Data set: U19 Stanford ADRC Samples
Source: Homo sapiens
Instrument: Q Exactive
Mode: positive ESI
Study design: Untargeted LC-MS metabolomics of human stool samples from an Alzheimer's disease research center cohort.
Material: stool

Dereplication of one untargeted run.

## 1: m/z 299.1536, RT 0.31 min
Tall (above 50% of base peak): 160.0539 [C5H10N3OS+],125.0058 [C6H5OS+] | Medium (10-50%): 170.0635 [C8H12NOS+],138.0916 [C8H12NO+],128.0820 [C5H10N3O+],124.0759 [C7H10NO+],88.0216 [C3H6NS+] | Short (below 10%): 254.0957 [C11H16N3O2S+ (C2H7N lost)],161.0573,153.0370 [C8H9OS+],110.0966 [C7H12N+],110.0602 [C6H8NO+],95.0492 [C6H7O+],90.0372 [C3H8NS+]
Annotation?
Ion C13H23N4O2S+, likely [M+H]+ of C13H22N4O2S; structure open. Likely class: Organonitrogen compounds.

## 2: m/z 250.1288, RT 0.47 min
Tall (above 50% of base peak): 232.1181 [C10H18NO5+ (H2O lost)] | Medium (10-50%): 250.1286 [C10H20NO6+ precursor],233.1213,214.1076 [C10H16NO4+ (2 H2O lost)],196.0973 [C10H14NO3+ (3 H2O lost)],186.1127 [C9H16NO3+ (CH2O2 + H2O lost)] | Short (below 10%): 178.0865 [C10H12NO2+ (H8O4 lost)],150.0915 [C9H12NO+],112.0759 [C6H10NO+],101.0598 [C5H9O2+],100.0757 [C5H10NO+],97.0285 [C5H5O2+],84.0809 [C5H10N+],72.0811 [C4H10N+]
Annotation?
Ion C10H20NO6+, likely [M+H]+ of C10H19NO6; structure open.
Ranked candidates for C10H19NO6 [M+H]+: CC(C)C(NCC1(O)OCC(O)C1O)C(=O)O (in silico): 12% | CC(C)C(NCC(=O)C(O)C(O)CO)C(=O)O: 8% | other: 80%

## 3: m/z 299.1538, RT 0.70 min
Tall (above 50% of base peak): 160.0540 [C5H10N3OS+] | Medium (10-50%): 280.1180,224.0979 [C11H16N2OS+•],170.0636 [C8H12NOS+],142.0436 [C5H8N3S+],138.0917 [C8H12NO+],128.0821 [C5H10N3O+],125.0058 [C6H5OS+],124.0760 [C7H10NO+],110.0715 [C5H8N3+],85.0398 [C3H5N2O+] | Short (below 10%): 234.1126,154.0436 [C6H8N3S+],153.0371 [C8H9OS+]
What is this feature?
Ion C13H23N4O2S+, likely [M+H]+ of C13H22N4O2S; structure open. Likely class: Organonitrogen compounds.

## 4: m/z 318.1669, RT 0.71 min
Tall (above 50% of base peak): 201.1239 [C9H17N2O3+] | Medium (10-50%): 229.1183 [C10H17N2O4+ (C3H7NO2 lost)],158.0926 [C6H12N3O2+],146.0815 [C6H12NO3+],138.0918 [C8H12NO+],86.0965 [C5H12N+] | Short (below 10%): 300.1807,202.1271,186.0877 [C7H12N3O3+],183.1134 [C9H15N2O2+],156.1021 [C8H14NO2+],141.1026 [C7H13N2O+],141.0663 [C6H9N2O2+],116.0708 [C5H10NO2+]
Identity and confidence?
Ion C13H24N3O6+, likely [M+H]+ of C13H23N3O6; structure open. Likely class: Polypeptides.
Ranked candidates for C13H23N3O6 [M+H]+: Asp-Leu-Ala, CC(C)CC(NC(=O)C(N)CC(=O)O)C(=O)NC(C)C(=O)O: 12% | Asp-Ile-Ala, CCC(C)C(NC(=O)C(N)CC(=O)O)C(=O)NC(C)C(=O)O: 7% | other: 81%

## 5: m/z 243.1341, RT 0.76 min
Tall (above 50% of base peak): 197.1289 [C10H17N2O2+ (CH2O2 lost)],180.0658 [C9H10NO3+ (C2H9NO lost)],175.0968 [C8H15O4+ (C3H4N2 lost)],132.1021 [C6H14NO2+],87.0442 [C4H7O2+],86.0966 [C5H12N+],84.0445 [C4H6NO+] | Medium (10-50%): 243.1343 [C11H19N2O4+ precursor],226.0710,198.0769 [C9H12NO4+ (C2H7N lost)],152.0708 [C8H10NO2+ (C3H9NO2 lost)],99.0442 [C5H7O2+],98.0966 [C6H12N+],95.0491 [C6H7O+]
Identity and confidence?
The ion is C11H19N2O4+.

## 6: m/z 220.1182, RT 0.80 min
Tall (above 50% of base peak): 185.0813 [C9H13O4+ (H2O + NH3 lost)] | Medium (10-50%): 203.0918 [C9H15O5+ (NH3 lost)],186.0846,167.0705 [C9H11O3+ (2 H2O + NH3 lost)],149.0600 [C9H9O2+ (H9NO3 lost)],143.0706 [C7H11O3+ (C2H7NO2 lost)],139.0757 [C8H11O2+ (CH7NO3 lost)],125.0600 [C7H9O2+ (C2H9NO3 lost)],121.0650 [C8H9O+ (CH9NO4 lost)] | Short (below 10%): 155.1068,141.0913 [C8H13O2+ (CH5NO3 lost)],107.0492 [C7H7O+],101.0235 [C4H5O3+],85.0285 [C4H5O2+]
What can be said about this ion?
Ion C9H18NO5+, likely [M+NH4]+ of C9H14O5; structure open.
Ranked candidates for C9H14O5 [M+NH4]+: 3-hydroxy-4-(6-oxooxan-2-yl)butanoic acid, O=C(O)CC(O)CC1CCCC(=O)O1: 4% | 4-oxononanedioic acid, O=C(O)CCCCC(=O)CCC(=O)O: 4% | O=C(O)CCC1CCC(CC(=O)O)O1 (in silico): 3% | other: 89%

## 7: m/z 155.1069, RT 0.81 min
Tall (above 50% of base peak): 97.0649 [C6H9O+ (C3H6O lost)] | Medium (10-50%): 155.1068 [C9H15O2+ precursor],137.0965 [C9H13O+ (H2O lost)],113.9639,113.0963 [C7H13O+ (C2H2O lost)],111.0441 [C6H7O2+ (C3H8 lost)],110.0602,109.1013 [C8H13+ (CH2O2 lost)],109.0650 [C7H9O+ (C2H6O lost)],99.0441 [C5H7O2+ (C4H8 lost)],95.0856 [C7H11+ (C2H4O2 lost)],95.0492 [C6H7O+ (C3H8O lost)],93.0700 [C7H9+ (C2H6O2 lost)],81.0701 [C6H9+ (C3H6O2 lost)]
Annotation?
The ion is C9H15O2+.

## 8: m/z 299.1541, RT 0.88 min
Tall (above 50% of base peak): 160.0540 [C5H10N3OS+] | Medium (10-50%): 224.0979 [C11H16N2OS+•],170.0637 [C8H12NOS+],142.0436 [C5H8N3S+],138.0917 [C8H12NO+],128.0821 [C5H10N3O+],125.0059 [C6H5OS+],124.0760 [C7H10NO+],116.0708 [C5H10NO2+],115.0504 [C4H7N2O2+],110.0715 [C5H8N3+] | Short (below 10%): 153.0370 [C8H9OS+],110.0966 [C7H12N+],85.0398 [C3H5N2O+]
What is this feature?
Ion C13H23N4O2S+, likely [M+H]+ of C13H22N4O2S; structure open. Likely class: Organonitrogen compounds.

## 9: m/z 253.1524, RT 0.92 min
Tall (above 50% of base peak): 253.1524 [C11H22N2NaO3+ precursor] | Medium (10-50%): 166.0864 [C9H12NO2+ (C2H10NNaO lost)],154.0840 [C6H13NNaO2+ (C5H9NO lost)],140.0685 [C5H11NNaO2+],120.0810 [C8H10N+],60.0448 [C2H6NO+] | Short (below 10%): 207.1130,175.1234 [C11H15N2+ (H7NaO3 lost)],167.0897,148.1123 [C10H14N+],140.0345,125.0060,103.0391 [C4H7O3+],87.0442 [C4H7O2+]
Annotation?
Ion C11H22N2NaO3+, likely [M+Na]+ of C11H22N2O3; structure open. Likely class: Carboxylic acids and derivatives.
Ranked candidates for C11H22N2O3 [M+Na]+: ValylIsoleucine, CCC(C)C(NC(=O)C(N)C(C)C)C(=O)O: 5% | Valylleucine, CC(C)CC(NC(=O)C(N)C(C)C)C(=O)O: 4% | H-Ile-Val-OH, CCC(C)C(N)C(=O)NC(C(=O)O)C(C)C: 3% | Leucylvaline, CC(C)CC(N)C(=O)NC(C(=O)O)C(C)C: 3% | other: 85%

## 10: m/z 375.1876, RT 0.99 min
Tall (above 50% of base peak): 132.1022 [C6H14NO2+],102.0551 [C4H8NO2+],86.0965 [C5H12N+] | Medium (10-50%): 341.1349,244.0930 [C9H14N3O5+],226.0822 [C9H12N3O4+],216.0981 [C8H14N3O4+],199.0715 [C8H11N2O4+],185.0562 [C7H9N2O4+],181.0610 [C8H9N2O3+],157.0608 [C6H9N2O3+],116.0707 [C5H10NO2+],87.0554 [C3H7N2O+],84.0445 [C4H6NO+]
What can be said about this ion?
Ion C15H27N4O7+, likely [M+H]+ of C15H26N4O7; structure open.
Ranked candidates for C15H26N4O7 [M+H]+: Asn-Glu-Ile, CCC(C)C(NC(=O)C(CCC(=O)O)NC(=O)C(N)CC(N)=O)C(=O)O: 9% | Asn-Glu-Leu, CC(C)CC(NC(=O)C(CCC(=O)O)NC(=O)C(N)CC(N)=O)C(=O)O: 6% | other: 85%

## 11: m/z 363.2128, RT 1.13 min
Tall (above 50% of base peak): 309.1810 [C16H25N2O4+ (3 H2O lost)] | Medium (10-50%): 327.1920 [C16H27N2O5+ (2 H2O lost)],310.1845,263.1755 [C15H23N2O2+],200.1285 [C10H18NO3+],166.1228 [C10H16NO+],164.1073 [C10H14NO+],86.0965 [C5H12N+],72.0811 [C4H10N+] | Short (below 10%): 345.2022 [C16H29N2O6+ (H2O lost)],281.1862 [C15H25N2O3+ (CH6O4 lost)],241.1550 [C12H21N2O3+],186.1127 [C9H16NO3+],150.0916 [C9H12NO+]
What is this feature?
Ion C16H31N2O7+, likely [M+H]+ of C16H30N2O7; structure open.

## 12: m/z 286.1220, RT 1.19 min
Tall (above 50% of base peak): 125.0236 [C6H5O3+],115.0504 [C4H7N2O2+] | Medium (10-50%): 241.0642 [C10H13N2O3S+ (C2H7N lost)],101.0711 [C4H9N2O+] | Short (below 10%): 202.0537 [C8H12NO3S+ (C4H8N2 lost)],185.0270,126.0269,116.0537,85.0398 [C3H5N2O+]
Best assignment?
Best formula C12H19N3O3S as [M+H]+; not identified further.

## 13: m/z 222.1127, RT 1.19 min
Tall (above 50% of base peak): 222.1126 [C12H16NO3+ precursor],178.1228 [C11H16NO+ (CO2 lost)],119.0493 [C8H7O+],58.0656 [C3H8N+] | Medium (10-50%): 166.1229 [C10H16NO+ (C2O2 lost)],165.0547 [C9H9O3+ (C3H7N lost)],163.0391 [C9H7O3+ (C3H9N lost)],135.0442 [C8H7O2+ (C4H9NO lost)],121.0649 [C8H9O+],95.0492 [C6H7O+],94.0413 [C6H6O+•],93.0699 [C7H9+],91.0543 [C7H7+] | Short (below 10%): 200.9728
Best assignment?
The ion is C12H16NO3+.

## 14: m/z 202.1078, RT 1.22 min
Tall (above 50% of base peak): 185.0812 [C9H13O4+ (NH3 lost)],167.0704 [C9H11O3+ (H2O + NH3 lost)],132.1022 [C6H14NO2+ (C3H2O2 lost)],86.0965 [C5H12N+] | Medium (10-50%): 202.1070 [C9H16NO4+ precursor],157.1337,149.0599 [C9H9O2+ (2 H2O + NH3 lost)],139.0757 [C8H11O2+ (CH5NO2 lost)],125.0600 [C7H9O2+ (C2H7NO2 lost)],121.0650 [C8H9O+ (CH7NO3 lost)] | Short (below 10%): 186.0848,123.0807 [C8H11O+ (CH5NO3 lost)],107.0492 [C7H7O+ (C2H9NO3 lost)],85.0285 [C4H5O2+]
Identity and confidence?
The ion is C9H16NO4+.

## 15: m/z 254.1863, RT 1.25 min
Tall (above 50% of base peak): 254.1864 [C13H24N3O2+ precursor],236.1759 [C13H22N3O+ (H2O lost)],112.0871 [C5H10N3+],95.0604 [C5H7N2+] | Medium (10-50%): 218.1653 [C13H20N3+ (2 H2O lost)] | Short (below 10%): 237.1797,113.0903,96.0639,89.0598,87.0442 [C4H7O2+]
Which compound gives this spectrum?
Ion C13H24N3O2+, likely [M+H]+ of C13H23N3O2; structure open. Likely class: Fatty Acyls.
Ranked candidates for C13H23N3O2 [M+H]+: CCCCCC(O)CC(=O)NCCc1cnc[nH]1 (in silico): 13% | other: 87%

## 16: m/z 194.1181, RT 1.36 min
Tall (above 50% of base peak): 194.1180 [C11H16NO2+ precursor] | Medium (10-50%): 135.0443 [C8H7O2+ (C3H9N lost)],94.0414 [C6H6O+•],89.0598 | Short (below 10%): 191.0690,178.0863 [C10H12NO2+ (CH4 lost)],176.1072 [C11H14NO+ (H2O lost)],170.9732,149.9617,133.0862,109.9588,105.0700 [C8H9+ (C3H7NO2 lost)],95.0493 [C6H7O+ (C5H9NO lost)],58.0656 [C3H8N+]
Identity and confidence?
The ion is C11H16NO2+.
Ranked candidates for C11H15NO2 [M+H]+: 3,4-Methylenedioxy-N-methylamphetamine (MDMA), CNC(C)Cc1ccc2c(c1)OCO2: 10% | 4-methoxy-N-propan-2-ylbenzamide, COc1ccc(C(=O)NC(C)C)cc1: 4% | other: 86%

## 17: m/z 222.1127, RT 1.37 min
Tall (above 50% of base peak): 222.1126 [C12H16NO3+ precursor],178.1229 [C11H16NO+ (CO2 lost)],119.0494 [C8H7O+] | Medium (10-50%): 165.0548 [C9H9O3+ (C3H7N lost)],163.0392 [C9H7O3+ (C3H9N lost)],136.0761 [C8H10NO+ (C4H6O2 lost)],135.0442 [C8H7O2+ (C4H9NO lost)],121.0648 [C8H9O+],93.0699 [C7H9+],91.0543 [C7H7+],58.0656 [C3H8N+] | Short (below 10%): 200.9728,155.9749,79.0545 [C6H7+]
What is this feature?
The ion is C12H16NO3+.

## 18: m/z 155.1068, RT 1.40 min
Tall (above 50% of base peak): 155.1068 [C9H15O2+ precursor],97.0649 [C6H9O+ (C3H6O lost)] | Medium (10-50%): 137.0964 [C9H13O+ (H2O lost)],137.0601,127.0756 [C7H11O2+ (C2H4 lost)],111.0806 [C7H11O+ (C2H4O lost)],109.1014 [C8H13+ (CH2O2 lost)],109.0650 [C7H9O+ (C2H6O lost)],99.0442 [C5H7O2+ (C4H8 lost)],95.0856 [C7H11+ (C2H4O2 lost)],95.0492 [C6H7O+ (C3H8O lost)],93.0700 [C7H9+ (C2H6O2 lost)],71.0495 [C4H7O+ (C5H8O lost)],69.0702 [C5H9+ (C4H6O2 lost)]
Annotation?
The ion is C9H15O2+.

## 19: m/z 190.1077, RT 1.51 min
Tall (above 50% of base peak): 173.0811 [C8H13O4+ (NH3 lost)],137.0601 [C8H9O2+ (2 H2O + NH3 lost)] | Medium (10-50%): 155.0704 [C8H11O3+ (H2O + NH3 lost)],127.0756 [C7H11O2+ (CH5NO2 lost)],109.0650 [C7H9O+ (CH7NO3 lost)],81.0701 [C6H9+] | Short (below 10%): 174.0845,156.0737,138.0633,111.0442 [C6H7O2+ (C2H9NO2 lost)],105.9631
Identity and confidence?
The ion is C8H16NO4+.

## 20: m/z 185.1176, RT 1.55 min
Tall (above 50% of base peak): 167.1068 [C10H15O2+ (H2O lost)],109.0650 [C7H9O+ (C3H8O2 lost)],107.0857 [C8H11+ (C2H6O3 lost)],85.0649 [C5H9O+] | Medium (10-50%): 149.0963 [C10H13O+ (2 H2O lost)],131.0858 [C10H11+ (3 H2O lost)],125.0964 [C8H13O+ (C2H4O2 lost)],123.0807 [C8H11O+ (C2H6O2 lost)],121.1014 [C9H13+ (CH2O2 + H2O lost)],120.0446,101.0170,97.1013 [C7H13+ (C3H4O3 lost)],94.0414 [C6H6O+•],81.0701 [C6H9+]
What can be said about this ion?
The ion is C10H17O3+.

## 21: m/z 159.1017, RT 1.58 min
Tall (above 50% of base peak): 141.0913 [C8H13O2+ (H2O lost)],123.0806 [C8H11O+ (2 H2O lost)],113.9639,97.0649 [C6H9O+ (C2H6O2 lost)],81.0701 [C6H9+ (C2H6O3 lost)] | Medium (10-50%): 131.9745,128.9510,95.0856 [C7H11+ (CH2O2 + H2O lost)],85.0285 [C4H5O2+ (C4H10O lost)],72.9374 | Short (below 10%): 142.0946,135.9457,90.9477,55.9349
What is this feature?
Ion C8H15O3+, likely [M+H]+ of C8H14O3; structure open.

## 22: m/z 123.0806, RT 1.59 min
Tall (above 50% of base peak): 123.0806 [C8H11O+ precursor] | Medium (10-50%): 105.0701 [C8H9+ (H2O lost)],96.0444,95.0856 [C7H11+ (CO lost)],81.0701 [C6H9+ (C2H2O lost)],80.0496,79.0544 [C6H7+ (C2H4O lost)],67.0546 [C5H7+ (C3H4O lost)] | Short (below 10%): 112.0394,106.0081,97.0077,96.0809,95.0492 [C6H7O+ (C2H4 lost)],89.0597
Best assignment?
The ion is C8H11O+. Possibly formed in the source.

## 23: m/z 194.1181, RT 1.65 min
Tall (above 50% of base peak): 194.1181 [C11H16NO2+ precursor],135.0444 [C8H7O2+ (C3H9N lost)] | Medium (10-50%): 149.0965 [C10H13O+ (CH3NO lost)],89.0598,58.0656 [C3H8N+] | Short (below 10%): 170.9736,141.9704,135.0808 [C9H11O+ (C2H5NO lost)],133.0862,121.1014 [C9H13+ (C2H3NO2 lost)],109.9588,107.0856 [C8H11+ (C3H5NO2 lost)],107.0492 [C7H7O+ (C4H9NO lost)],73.0287 [C3H5O2+]
Which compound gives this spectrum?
The ion is C11H16NO2+.

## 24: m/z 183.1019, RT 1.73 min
Tall (above 50% of base peak): 183.1019 [C10H15O3+ precursor],165.0912 [C10H13O2+ (H2O lost)],125.0600 [C7H9O2+ (C3H6O lost)],99.0441 [C5H7O2+ (C5H8O lost)] | Medium (10-50%): 155.1068 [C9H15O2+ (CO lost)],147.0807 [C10H11O+ (2 H2O lost)],137.0964 [C9H13O+ (CH2O2 lost)],127.0756 [C7H11O2+ (C3H4O lost)],123.0806 [C8H11O+ (C2H4O2 lost)],113.9639,109.1014 [C8H13+ (C2H2O3 lost)],97.0649 [C6H9O+ (C4H6O2 lost)],95.0856 [C7H11+ (C3H4O3 lost)],93.0700 [C7H9+ (C3H6O3 lost)]
Best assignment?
The ion is C10H15O3+.

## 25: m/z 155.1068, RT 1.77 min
Tall (above 50% of base peak): 113.9638,99.0441 [C5H7O2+ (C4H8 lost)],97.0649 [C6H9O+ (C3H6O lost)],95.0856 [C7H11+ (C2H4O2 lost)],93.0700 [C7H9+ (C2H6O2 lost)] | Medium (10-50%): 155.1068 [C9H15O2+ precursor],137.0965 [C9H13O+ (H2O lost)],111.0806 [C7H11O+ (C2H4O lost)],109.1014 [C8H13+ (CH2O2 lost)],109.0649 [C7H9O+ (C2H6O lost)],95.0492 [C6H7O+ (C3H8O lost)],81.0700 [C6H9+ (C3H6O2 lost)],71.0495 [C4H7O+ (C5H8O lost)],67.0546 [C5H7+ (C4H8O2 lost)]
What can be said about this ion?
Ion C9H15O2+, likely [M+H]+ of C9H14O2; structure open.

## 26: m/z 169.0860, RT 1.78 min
Tall (above 50% of base peak): 123.0806 [C8H11O+ (CH2O2 lost)],109.0650 [C7H9O+ (C2H4O2 lost)],95.0856 [C7H11+ (C2H2O3 lost)] | Medium (10-50%): 169.0859 [C9H13O3+ precursor],155.0341,151.0755 [C9H11O2+ (H2O lost)],141.0550 [C7H9O3+ (C2H4 lost)],128.0196,125.0600 [C7H9O2+ (C2H4O lost)],111.0443 [C6H7O2+ (C3H6O lost)],109.0286 [C6H5O2+ (C3H8O lost)],105.0700 [C8H9+ (CH2O2 + H2O lost)],95.0492 [C6H7O+ (C3H6O2 lost)],81.0701 [C6H9+ (C3H4O3 lost)]
Best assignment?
The ion is C9H13O3+.

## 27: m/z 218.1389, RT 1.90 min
Tall (above 50% of base peak): 183.1019 [C10H15O3+ (H2O + NH3 lost)] | Medium (10-50%): 184.1052,165.0912 [C10H13O2+ (2 H2O + NH3 lost)],155.1068 [C9H15O2+ (CH5NO2 lost)],99.0441 [C5H7O2+] | Short (below 10%): 166.0945,147.0806,141.0913 [C8H13O2+ (C2H7NO2 lost)],137.0964 [C9H13O+ (CH7NO3 lost)],127.0756 [C7H11O2+ (C3H9NO2 lost)],125.0599 [C7H9O2+ (C3H11NO2 lost)],123.0806 [C8H11O+ (C2H9NO3 lost)],95.0856
What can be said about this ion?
Ion C10H20NO4+, likely [M+NH4]+ of C10H16O4; structure open.
Ranked candidates for C10H16O4 [M+NH4]+: 6,9-dioxo-decanoic acid, CC(=O)CCC(=O)CCCCC(=O)O: 18% | other: 82%

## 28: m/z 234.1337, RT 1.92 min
Tall (above 50% of base peak): 104.0707 [C4H10NO2+] | Medium (10-50%): 234.1337 [C10H20NO5+ precursor],216.1233 [C10H18NO4+ (H2O lost)],199.0969 [C10H15O4+ (H2O + NH3 lost)],153.0911 [C9H13O2+ (CH7NO3 lost)],143.0706 [C7H11O3+ (C3H9NO2 lost)],141.0549 [C7H9O3+ (C3H11NO2 lost)],139.0756 [C8H11O2+ (C2H9NO3 lost)],135.0808 [C9H11O+ (CH9NO4 lost)],115.0390 [C5H7O3+],111.0806 [C7H11O+] | Short (below 10%): 181.0862 [C10H13O3+ (2 H2O + NH3 lost)],180.1102,97.0649 [C6H9O+]
Which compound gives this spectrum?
Ion C10H20NO5+, likely [M+H]+ of C10H19NO5; structure open. Likely class: Carboxylic acids and derivatives.
Ranked candidates for C10H19NO5 [M+H]+: Methyl pantothenate, COC(=O)CCNC(=O)C(O)C(C)(C)CO: 49% | other: 51%

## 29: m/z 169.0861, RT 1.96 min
Tall (above 50% of base peak): 111.0442 [C6H7O2+ (C3H6O lost)],109.0650 [C7H9O+ (C2H4O2 lost)] | Medium (10-50%): 151.0756 [C9H11O2+ (H2O lost)],123.0806 [C8H11O+ (CH2O2 lost)],81.0701 [C6H9+ (C3H4O3 lost)] | Short (below 10%): 169.0861 [C9H13O3+ precursor],155.0340,141.0550,124.0840,112.0476,110.0683,109.0286,107.0856 [C8H11+ (CH2O3 lost)],95.0856 [C7H11+ (C2H2O3 lost)]
What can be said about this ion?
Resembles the [M+H]+ spectrum of 4-hydroxy-3-methylbenzoic acid (Cc1cc(C(=O)O)ccc1O, m/z 153.0546); the precursor differs by +CH4. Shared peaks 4, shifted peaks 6. That gives C9H12O3 ([M+H]+). The formula is firmer than the structure.

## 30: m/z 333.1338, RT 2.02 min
Tall (above 50% of base peak): 167.0705 [C9H11O3+],137.0601 [C8H9O2+] | Medium (10-50%): 315.1452,188.0710,149.0599 [C9H9O2+] | Short (below 10%): 316.1291,270.1238,205.0975,168.0740,143.1181,138.0635,130.0655,84.0445,83.0605
What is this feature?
The ion is C18H21O6+.
